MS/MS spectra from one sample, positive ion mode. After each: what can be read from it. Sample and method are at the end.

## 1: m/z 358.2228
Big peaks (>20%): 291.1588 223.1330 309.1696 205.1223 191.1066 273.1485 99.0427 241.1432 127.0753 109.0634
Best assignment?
Ion C18H32NO6+, likely [M+NH4]+ of C18H28O6; structure open. Confidence 0.96. Observed at 437 s.
Fragment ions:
127.0753 C7H11O2+
191.1066 C12H15O2+
223.1330 C13H19O3+
241.1432 C13H21O4+
273.1485 C17H21O3+ (CH11NO3 lost)
291.1588 C17H23O4+ (CH9NO2 lost)
309.1696 C17H25O5+ (CH7NO lost)

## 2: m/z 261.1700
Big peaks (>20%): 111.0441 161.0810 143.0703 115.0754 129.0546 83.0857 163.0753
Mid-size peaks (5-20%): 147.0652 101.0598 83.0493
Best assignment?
Ion C13H25O5+, likely [M+H]+ of C13H24O5; structure open. Confidence 0.98. Observed at 435 s.
Possible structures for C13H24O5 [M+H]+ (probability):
10% 6-O-(6-hydroxyhexyl) 1-O-methyl hexanedioate, COC(=O)CCCCC(=O)OCCCCCCO
90% none of these
Fragment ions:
83.0493 C5H7O+
83.0857 C6H11+
101.0598 C5H9O2+
111.0441 C6H7O2+
115.0754 C6H11O2+
129.0546 C6H9O3+
143.0703 C7H11O3+
147.0652 C6H11O4+
161.0810 C7H13O4+
163.0753 C10H11O2+ (C3H14O3 lost)

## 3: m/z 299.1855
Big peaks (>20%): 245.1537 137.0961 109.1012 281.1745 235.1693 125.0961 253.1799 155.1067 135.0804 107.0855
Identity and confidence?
The ion is C16H27O5+. Confidence 0.99. Observed at 433 s.
Fragment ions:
107.0855 C8H11+
109.1012 C8H13+
137.0961 C9H13O+
155.1067 C9H15O2+
235.1693 C15H23O2+ (CH2O2 + H2O lost)
245.1537 C16H21O2+ (3 H2O lost)
253.1799 C15H25O3+ (CH2O2 lost)
281.1745 C16H25O4+ (H2O lost)

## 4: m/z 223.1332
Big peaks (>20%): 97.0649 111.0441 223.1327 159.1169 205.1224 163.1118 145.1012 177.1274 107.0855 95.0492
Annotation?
The ion is C13H19O3+. Confidence 1.00. Observed at 443 s.
Fragment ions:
95.0492 C6H7O+
97.0649 C6H9O+
107.0855 C8H11+
111.0441 C6H7O2+
145.1012 C11H13+ (C2H6O3 lost)
159.1169 C12H15+ (CH2O2 + H2O lost)
163.1118 C11H15O+ (C2H4O2 lost)
177.1274 C12H17O+ (CH2O2 lost)
205.1224 C13H17O2+ (H2O lost)
223.1327 precursor

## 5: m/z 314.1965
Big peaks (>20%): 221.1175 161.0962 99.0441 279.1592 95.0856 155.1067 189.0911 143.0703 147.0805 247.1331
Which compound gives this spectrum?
The ion is C16H28NO5+. Confidence 1.00. Observed at 439 s.
Fragment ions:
95.0856 C7H11+
99.0441 C5H7O2+
143.0703 C7H11O3+
147.0805 C10H11O+
155.1067 C9H15O2+
161.0962 C11H13O+
221.1175 C13H17O3+ (C3H11NO2 lost)
247.1331 C15H19O3+ (CH9NO2 lost)
279.1592 C16H23O4+ (H2O + NH3 lost)

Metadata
Source given for the study: environmental samples
MS platform: Q Exactive
Preparation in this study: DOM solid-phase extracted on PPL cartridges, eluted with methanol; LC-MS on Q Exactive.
Run details: setting: water depth 10 m; extract: PPL solid-phase extraction, methanol; material: seawater dissolved organic matter (PPL extract)
Study: DOM - Patagonia Fjord
